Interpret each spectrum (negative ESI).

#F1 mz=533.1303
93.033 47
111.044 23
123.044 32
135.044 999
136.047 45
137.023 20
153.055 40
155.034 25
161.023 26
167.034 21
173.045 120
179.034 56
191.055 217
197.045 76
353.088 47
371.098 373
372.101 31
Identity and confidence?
C25H25O13-; most likely C25H26O13 as [M-H]-. No structure assigned. Class: Organooxygen compounds. Collision energy 27.5.
Fragment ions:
  371.098 = C16H19O10-
  353.088 = C16H17O9-
  197.045 = C9H9O5-
  191.055 = C7H11O6-
  179.034 = C9H7O4-
  173.045 = C7H9O5-
  153.055 = C8H9O3-
  135.044 = C8H7O2-

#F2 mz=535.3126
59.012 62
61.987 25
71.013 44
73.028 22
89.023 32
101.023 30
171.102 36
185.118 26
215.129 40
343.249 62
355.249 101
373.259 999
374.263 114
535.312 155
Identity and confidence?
C26H47O11-; most likely C26H48O11 as [M-H]-. No structure assigned. Collision energy 27.5.
Fragment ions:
  535.312 = precursor
  373.259 = C20H37O6-
  355.249 = C20H35O5-
  343.249 = C19H35O5-
  215.129 = C11H19O4-

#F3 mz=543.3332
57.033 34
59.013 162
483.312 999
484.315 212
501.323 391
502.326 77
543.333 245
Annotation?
Composition C32H47O7-; not identified further. Collision energy 27.5.
Fragment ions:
  543.333 = precursor
  501.323 = C30H45O6-
  483.312 = C30H43O5-

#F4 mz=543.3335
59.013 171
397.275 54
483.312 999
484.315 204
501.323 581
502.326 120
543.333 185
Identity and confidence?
Composition C32H47O7-; not identified further. Collision energy 27.5.
Fragment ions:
  543.333 = precursor
  501.323 = C30H45O6-
  483.312 = C30H43O5-
  397.275 = C26H37O3-

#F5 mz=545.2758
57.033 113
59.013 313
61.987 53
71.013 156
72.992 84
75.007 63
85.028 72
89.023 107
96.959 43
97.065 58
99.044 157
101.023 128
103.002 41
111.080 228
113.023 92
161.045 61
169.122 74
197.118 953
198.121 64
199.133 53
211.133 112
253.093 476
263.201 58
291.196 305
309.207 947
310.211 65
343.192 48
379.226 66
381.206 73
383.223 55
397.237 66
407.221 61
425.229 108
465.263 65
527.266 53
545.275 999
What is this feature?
Unknown. Collision energy 27.5.

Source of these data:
Species named by the depositors: Kadsura longipedunculata
Instrument: Q Exactive
Title: Reference metabolome of Kadsura longipedunculata, several tissues, redundant spectra removed
